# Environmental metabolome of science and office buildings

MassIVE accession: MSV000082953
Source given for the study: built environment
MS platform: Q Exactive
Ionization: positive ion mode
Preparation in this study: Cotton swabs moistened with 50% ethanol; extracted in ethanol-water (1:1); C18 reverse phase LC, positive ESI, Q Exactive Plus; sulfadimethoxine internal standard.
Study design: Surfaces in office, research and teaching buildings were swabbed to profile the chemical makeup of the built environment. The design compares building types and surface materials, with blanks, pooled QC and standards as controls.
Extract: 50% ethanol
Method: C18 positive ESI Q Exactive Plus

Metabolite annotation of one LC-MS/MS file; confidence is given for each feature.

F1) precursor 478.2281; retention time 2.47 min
++++, >50%: 87.044 [C4H7O2+] 97.028 [C5H5O2+] 107.049 [C7H7O+] 115.039 [C5H7O3+] 133.049 [C5H9O4+] 149.096 [C10H13O+]
+++, 15-50%: 69.034 [C4H5O+] 85.028 [C4H5O2+] 149.060 [C9H9O2+] 173.096 [C12H13O+] 191.107 [C12H15O2+] 203.070 [C12H11O3+]
++, 4-15%: 57.034 [C3H5O+] 108.052 127.039 [C6H7O3+] 131.049 [C9H7O+] 145.049 [C6H9O4+] 150.076 [C5H12NO4+] 169.050 [C8H9O4+] 173.060 [C11H9O2+] 184.073 185.080 185.096 [C13H13O+] 205.048 209.080 215.107 [C14H15O2+] 233.118 [C14H17O3+] 245.117 [C15H17O3+] 263.128 275.127 315.191 409.181
Result: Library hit: CC(CCc1ccc(O)cc1)OC1OC(COC2OCC(O)(CO)C2O)C(O)C(O)C1O; C21H32O11; [M+NH4]+. A positional isomer or stereoisomer could give the same spectrum.

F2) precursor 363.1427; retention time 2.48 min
++++, >50%: 211.075 [C14H11O2+] 253.086 [C16H13O3+] 305.157
+++, 15-50%: 167.070 [C9H11O3+] 223.075 225.091 [C15H13O2+] 249.091 [C17H13O2+] 273.091 [C19H13O2+ loss of H10O5]
++, 4-15%: 123.044 [C7H7O2+] 139.039 [C7H7O3+] 165.055 [C9H9O3+] 199.076 212.078 231.080 [C17H11O+] 235.076 [C16H11O2+] 237.091 [C16H13O2+] 239.107 [C16H15O2+] 241.086 [C15H13O3+] 245.095 [C18H13O+] 254.089 255.080 261.091 [C18H13O2+] 263.107 [C18H15O2+] 265.086 [C17H13O3+ loss of C2H10O4] 267.102 [C17H15O3+ loss of C2H8O4] 281.117 [C18H17O3+ loss of CH6O4] 285.112 [C17H17O4+ loss of C2H6O3] 291.101 [C19H15O3+ loss of H8O4] 306.161 309.111 323.147 327.119
Result: Ion C19H23O7+, likely [M+H]+ of C19H22O7; structure open.
Possible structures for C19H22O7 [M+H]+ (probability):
Giffonin P, Oc1ccc2cc1-c1cc(ccc1O)CC(O)C(O)C(O)C(O)C(O)C2 (44%)
none of these (56%)

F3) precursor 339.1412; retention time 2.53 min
++++, >50%: 339.141 [precursor]
++, 4-15%: 321.131 [C15H22NaO6+ loss of H2O]
+, <4%: 81.070 [C6H9+] 93.070 [C7H9+] 95.049 [C6H7O+] 95.086 [C7H11+] 97.065 [C6H9O+] 99.044 [C5H7O2+] 101.060 [C5H9O2+] 107.085 [C8H11+] 109.065 [C7H9O+] 111.080 [C7H11O+] 135.080 [C9H11O+] 137.059 [C8H9O2+] 139.038 145.101 [C11H13+] 151.039 [C8H7O3+] 151.076 [C9H11O2+] 153.091 [C9H13O2+] 165.091 [C10H13O2+] 167.068 [C7H12NaO3+] 179.069 181.048 [C7H10NaO4+] 193.086 [C11H13O3+] 223.094 [C10H16NaO4+] 233.152 [C13H22NaO2+] 235.094 [C11H16NaO4+] 239.089 [C10H16NaO5+] 249.146 [C13H22NaO3+ loss of C2H2O4] 265.104 [C12H18NaO5+ loss of C3H6O2] 281.099 [C12H18NaO6+ loss of C3H6O] 281.134 297.131 [C13H22NaO6+ loss of C2H2O] 303.122 321.094 321.167
Result: Ion C15H24NaO7+, likely [M+Na]+ of C15H24O7; structure open.
